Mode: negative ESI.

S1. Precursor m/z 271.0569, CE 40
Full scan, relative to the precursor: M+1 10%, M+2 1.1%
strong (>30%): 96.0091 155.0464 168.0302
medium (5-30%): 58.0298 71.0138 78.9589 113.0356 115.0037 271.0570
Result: Ion formula C10H11N2O7-; adduct and structure open. Likely class: Carboxylic acids and derivatives. It comes off at 34 s.

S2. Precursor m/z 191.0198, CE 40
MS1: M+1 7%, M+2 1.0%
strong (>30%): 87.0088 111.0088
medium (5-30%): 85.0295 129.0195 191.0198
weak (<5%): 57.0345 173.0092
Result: C6H8O7, seen as [M-H]-. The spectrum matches Citric acid, OC(=O)CC(O)(CC(=O)O)C(=O)O (MSI level 2). (Organic acids and derivatives > Carboxylic acids and derivatives). It comes off at 34 s.

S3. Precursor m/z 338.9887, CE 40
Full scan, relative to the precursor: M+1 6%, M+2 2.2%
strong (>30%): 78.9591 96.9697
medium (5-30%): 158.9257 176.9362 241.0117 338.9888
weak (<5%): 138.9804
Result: C6H13O12P2-; most likely C6H14O12P2 as [M-H]-. No structure assigned. Likely class: Organooxygen compounds. It comes off at 34 s.
Chance of each structure for C6H14O12P2 [M-H]-: Fosfructose, O=P(O)(O)OCC1OC(O)(COP(=O)(O)O)C(O)C1O (0.30) | 1,6-di-O-phosphono-fructose, O=C(COP(=O)(O)O)C(O)C(O)C(O)COP(=O)(O)O (0.14) | Fructose 2,6-bisphosphate, O=P(O)(O)OCC1OC(CO)(OP(=O)(O)O)C(O)C1O (0.13) | not listed (0.43)

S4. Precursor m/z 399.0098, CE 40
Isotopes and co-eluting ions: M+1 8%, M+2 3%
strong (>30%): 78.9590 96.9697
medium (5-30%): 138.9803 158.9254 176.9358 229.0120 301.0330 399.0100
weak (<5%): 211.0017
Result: C8H17O14P2-; most likely C8H18O14P2 as [M-H]-. No structure assigned. Likely class: Organooxygen compounds. It comes off at 34 s.
Chance of each structure for C8H18O14P2 [M-H]-: O=C(C(O)C(O)COP(=O)(O)O)C(O)C(O)C(O)COP(=O)(O)O (in silico) (0.19) | O=P(O)(O)OCC(O)C(O)C1OC(OP(=O)(O)O)C(O)C(O)C1O (0.04) | not listed (0.77)

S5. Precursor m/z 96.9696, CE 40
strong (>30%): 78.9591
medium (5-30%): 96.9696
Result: Ion formula H2O4P-; adduct and structure open. Possibly formed in the source. It comes off at 36 s.

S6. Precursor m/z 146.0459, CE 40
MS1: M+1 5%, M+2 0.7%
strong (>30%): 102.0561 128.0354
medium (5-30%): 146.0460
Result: C5H9NO4, seen as [M-H]-; assigned to glutamic acid, NC(CCC(=O)O)C(=O)O. Likely class: Carboxylic acids and derivatives. It comes off at 37 s.
Chance of each structure for C5H9NO4 [M-H]-: glutamic acid, NC(CCC(=O)O)C(=O)O (0.96) | not listed (0.04)

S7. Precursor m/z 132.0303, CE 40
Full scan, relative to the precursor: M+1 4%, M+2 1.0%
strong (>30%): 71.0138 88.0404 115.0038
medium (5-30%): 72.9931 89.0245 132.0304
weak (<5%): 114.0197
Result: Ion formula C4H6NO4-; adduct and structure open. Likely class: Carboxylic acids and derivatives. It comes off at 37 s.

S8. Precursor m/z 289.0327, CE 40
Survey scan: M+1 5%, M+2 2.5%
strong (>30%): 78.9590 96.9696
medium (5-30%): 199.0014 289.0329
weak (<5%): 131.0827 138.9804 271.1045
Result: C7H14O10P-; most likely C7H15O10P as [M-H]-. No structure assigned. Likely class: Organooxygen compounds. It comes off at 37 s.
Chance of each structure for C7H15O10P [M-H]-: Sedoheptulose 7-phosphate, O=C(CO)C(O)C(O)C(O)C(O)COP(=O)(O)O (0.49) | O=P(O)(O)OCC1OC(O)(CO)C(O)C(O)C1O (0.04) | not listed (0.47)

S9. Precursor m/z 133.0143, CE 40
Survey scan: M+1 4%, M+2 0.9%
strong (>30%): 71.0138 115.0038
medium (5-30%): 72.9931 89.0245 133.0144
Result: Level 2: Malic acid | C4H6O5 | [M-H]- | O=C(O)CC(O)C(=O)O. Compound class: Hydroxy acids and derivatives. It comes off at 38 s.

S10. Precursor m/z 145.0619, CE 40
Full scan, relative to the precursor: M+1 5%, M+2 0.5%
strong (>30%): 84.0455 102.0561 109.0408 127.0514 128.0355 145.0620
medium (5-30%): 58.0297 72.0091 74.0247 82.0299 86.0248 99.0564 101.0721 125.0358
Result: Glutamine, C5H10N2O3, [M-H]-, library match (level 2). SMILES N=C(O)CCC(N)C(=O)O Ambiguous: Ala-gly (CC(N)C(=O)NCC(=O)O) fits too. (Organic acids and derivatives > Carboxylic acids and derivatives). It comes off at 39 s.

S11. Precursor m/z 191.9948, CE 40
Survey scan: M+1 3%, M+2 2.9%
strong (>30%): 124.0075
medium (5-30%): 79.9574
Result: C2H7NO3S, seen as [M-H+HCOONa]-; assigned to Taurine, NCCS(=O)(=O)O. Likely class: Organic sulfonic acids and derivatives. This ion alone may not settle the call. It comes off at 41 s.

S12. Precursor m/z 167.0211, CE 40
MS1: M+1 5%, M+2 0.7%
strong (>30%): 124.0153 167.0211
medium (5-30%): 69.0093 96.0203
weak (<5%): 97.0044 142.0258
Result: [M-H]-, C5H4N4O3, O=c1[nH]c(=O)c2[nH]c(=O)[nH]c2[nH]1, Uric acid [level 2]. Compound class: Imidazopyrimidines. It comes off at 42 s.

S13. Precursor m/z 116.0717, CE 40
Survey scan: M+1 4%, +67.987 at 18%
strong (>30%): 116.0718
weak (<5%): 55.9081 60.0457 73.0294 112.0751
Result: C5H10NO2-; most likely C5H11NO2 as [M-H]-. No structure assigned. It comes off at 44 s.

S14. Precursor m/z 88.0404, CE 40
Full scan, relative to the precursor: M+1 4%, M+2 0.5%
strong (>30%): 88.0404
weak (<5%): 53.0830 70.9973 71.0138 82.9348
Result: C3H6NO2-; most likely C3H7NO2 as [M-H]-. No structure assigned. It comes off at 45 s.
Chance of each structure for C3H7NO2 [M-H]-: Lactamide, CC(O)C(N)=O (0.16) | Alanine, CC(N)C(=O)O (0.12) | 2-amino-3-methyloxiran-2-ol, CC1OC1(N)O (0.06) | not listed (0.66)

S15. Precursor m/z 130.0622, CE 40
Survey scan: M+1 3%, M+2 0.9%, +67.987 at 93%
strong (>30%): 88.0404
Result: Ion formula C4H8N3O2-; adduct and structure open. It comes off at 46 s.
Chance of each structure for C4H9N3O2 [M-H]-: Creatine, CN(CC(=O)O)C(=N)N (0.11) | not listed (0.89)

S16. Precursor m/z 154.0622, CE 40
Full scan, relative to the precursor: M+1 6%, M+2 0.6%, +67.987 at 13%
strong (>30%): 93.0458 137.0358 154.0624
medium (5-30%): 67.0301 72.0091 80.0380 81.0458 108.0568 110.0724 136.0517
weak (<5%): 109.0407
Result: C6H9N3O2, seen as [M-H]-. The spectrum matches histidine, NC(Cc1c[nH]cn1)C(=O)O (MSI level 2). Belongs to Organic acids and derivatives > Carboxylic acids and derivatives. It comes off at 46 s.

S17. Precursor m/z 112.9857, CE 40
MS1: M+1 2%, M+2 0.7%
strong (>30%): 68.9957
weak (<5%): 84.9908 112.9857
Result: C2F3O2-; most likely C2HF3O2 as [M-H]-. No structure assigned. Likely class: Carboxylic acids and derivatives. It comes off at 47 s.
Chance of each structure for C2HF3O2 [M-H]-: Trifluoroacetic acid, O=C(O)C(F)(F)F (0.49) | 2,2-difluoro-2-hydroxyacetyl fluoride, O=C(F)C(O)(F)F (0.13) | fluoro 2,2-difluoroacetate, O=C(OF)C(F)F (0.04) | not listed (0.34)

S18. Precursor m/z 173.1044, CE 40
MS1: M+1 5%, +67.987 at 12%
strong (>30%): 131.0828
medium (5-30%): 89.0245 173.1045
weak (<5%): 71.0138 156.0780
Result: Arginine, C6H14N4O2, [M-H]-, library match (level 2). SMILES N=C(N)NCCCC(N)C(=O)O. Class: Organic acids and derivatives > Carboxylic acids and derivatives. It comes off at 47 s.

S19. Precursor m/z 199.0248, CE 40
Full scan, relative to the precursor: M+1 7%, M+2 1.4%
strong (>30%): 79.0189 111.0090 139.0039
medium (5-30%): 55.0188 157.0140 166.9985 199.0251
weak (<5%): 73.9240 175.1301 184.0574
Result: Ion formula C8H7O6-; adduct and structure open. It comes off at 62 s.

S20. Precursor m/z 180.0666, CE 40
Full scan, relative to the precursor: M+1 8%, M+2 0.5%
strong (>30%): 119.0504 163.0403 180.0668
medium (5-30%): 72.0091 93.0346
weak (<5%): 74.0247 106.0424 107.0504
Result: C9H11NO3, seen as [M-H]-. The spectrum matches Tyrosine, c1cc(CC(N)C(=O)O)ccc1O (MSI level 2). Compound class: Organic acids and derivatives > Carboxylic acids and derivatives. It comes off at 64 s.

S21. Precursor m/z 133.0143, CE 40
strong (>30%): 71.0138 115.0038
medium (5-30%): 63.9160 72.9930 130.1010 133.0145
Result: Ion formula C4H5O5-; adduct and structure open. It comes off at 71 s.

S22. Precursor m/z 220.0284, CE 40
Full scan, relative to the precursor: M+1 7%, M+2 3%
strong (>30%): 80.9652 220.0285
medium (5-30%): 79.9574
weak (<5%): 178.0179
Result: C7H10NO5S-; most likely C7H11NO5S as [M-H]-. No structure assigned. It comes off at 76 s.

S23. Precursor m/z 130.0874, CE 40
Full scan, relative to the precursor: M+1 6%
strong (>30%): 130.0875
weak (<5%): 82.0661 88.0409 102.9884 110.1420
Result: Ion formula C6H12NO2-; adduct and structure open. It comes off at 77 s.

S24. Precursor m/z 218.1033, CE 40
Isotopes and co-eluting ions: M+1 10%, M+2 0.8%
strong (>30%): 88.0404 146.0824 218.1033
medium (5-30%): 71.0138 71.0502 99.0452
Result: Putatively pantothenic acid (C9H17NO5, [M-H]-): C(=O)(O)CCNC(=O)C(O)C(C)(C)CO. Class: Organooxygen compounds. It comes off at 86 s.

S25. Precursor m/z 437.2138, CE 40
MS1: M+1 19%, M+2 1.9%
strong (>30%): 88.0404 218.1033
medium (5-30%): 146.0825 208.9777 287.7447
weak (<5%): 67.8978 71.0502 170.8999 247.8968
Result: Ion formula C18H33N2O10-; adduct and structure open. Likely class: Organooxygen compounds. It comes off at 87 s.

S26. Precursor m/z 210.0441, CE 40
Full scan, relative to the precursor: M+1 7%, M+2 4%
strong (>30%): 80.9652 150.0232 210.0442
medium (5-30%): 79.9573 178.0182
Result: Ion formula C6H12NO5S-; adduct and structure open. Likely class: Carboxylic acids and derivatives. It comes off at 94 s.

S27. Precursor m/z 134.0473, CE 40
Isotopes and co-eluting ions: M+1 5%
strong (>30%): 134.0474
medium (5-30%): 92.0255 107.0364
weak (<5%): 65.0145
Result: C5H5N5, seen as [M-H]-; assigned to Adenine, Nc1nc[nH]c2ncnc1-2. It comes off at 119 s.
Chance of each structure for C5H5N5 [M-H]-: Adenine, Nc1nc[nH]c2ncnc1-2 (0.95) | not listed (0.05)

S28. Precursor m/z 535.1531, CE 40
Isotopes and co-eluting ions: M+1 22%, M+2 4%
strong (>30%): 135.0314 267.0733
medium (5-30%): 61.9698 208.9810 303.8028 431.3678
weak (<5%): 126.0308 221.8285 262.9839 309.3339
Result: Ion formula C20H23N8O10-; adduct and structure open. It comes off at 122 s.

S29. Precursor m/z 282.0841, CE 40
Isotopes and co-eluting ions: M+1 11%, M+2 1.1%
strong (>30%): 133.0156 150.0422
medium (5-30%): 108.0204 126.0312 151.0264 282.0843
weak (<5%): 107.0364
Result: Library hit: Guanosine; C10H13N5O5; [M-H]-; Nc1nc2c(ncn2C2OC(CO)C(O)C2O)c(=O)[nH]1. (Nucleosides, nucleotides, and analogues / Purine nucleosides). It comes off at 130 s.

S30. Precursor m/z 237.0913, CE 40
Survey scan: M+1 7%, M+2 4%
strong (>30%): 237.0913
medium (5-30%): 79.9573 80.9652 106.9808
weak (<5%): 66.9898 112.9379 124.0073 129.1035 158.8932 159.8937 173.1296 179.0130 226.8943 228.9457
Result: C8H17N2O4S-; most likely C8H18N2O4S as [M-H]-. No structure assigned. Likely class: Carboxylic acids and derivatives. It comes off at 142 s.

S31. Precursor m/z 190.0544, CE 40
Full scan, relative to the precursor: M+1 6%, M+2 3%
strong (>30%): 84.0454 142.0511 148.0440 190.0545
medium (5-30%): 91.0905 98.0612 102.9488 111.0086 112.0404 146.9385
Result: Neutral formula C7H13NO3S ([M-H]-); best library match N-acetyl-dl-methionine, SMILES CSCCC(NC(C)=O)C(=O)O. (Organic acids and derivatives / Carboxylic acids and derivatives). It comes off at 145 s.

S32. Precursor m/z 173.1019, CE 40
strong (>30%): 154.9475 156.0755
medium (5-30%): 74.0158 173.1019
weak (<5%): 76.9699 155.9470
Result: Unassigned. It comes off at 147 s.

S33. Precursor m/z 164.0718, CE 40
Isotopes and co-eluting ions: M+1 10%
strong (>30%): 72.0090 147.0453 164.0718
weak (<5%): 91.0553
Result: C9H11NO2, seen as [M-H]-; assigned to Phenylalanine, NC(Cc1ccccc1)C(=O)O. Likely class: Carboxylic acids and derivatives. It comes off at 151 s.
Chance of each structure for C9H11NO2 [M-H]-: Phenylalanine, NC(Cc1ccccc1)C(=O)O (0.97) | not listed (0.03)

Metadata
Organism or sample type: Homo sapiens
MS platform: Thermo Q Exactive HF-X Orbitrap
Preparation in this study: Cells extracted with methanol:acetonitrile:water (2:2:1), dried, reconstituted in 50% methanol; UPLC BEH C18, positive and negative ESI, Q Exactive HF-X, full scan 70-1050 m/z with data-dependent MS/MS.
Treatment: beta-glucan plus physiologic carbon sources
Method: reversed phase C18, negative mode
Material: monocytes (cultured cells)
Sample metadata: chromatography: Reversed phase; ACQUITY UPLC BEH C18 (100 x 2.1mm,1.7um); sample source: Cultured cells
Dataset: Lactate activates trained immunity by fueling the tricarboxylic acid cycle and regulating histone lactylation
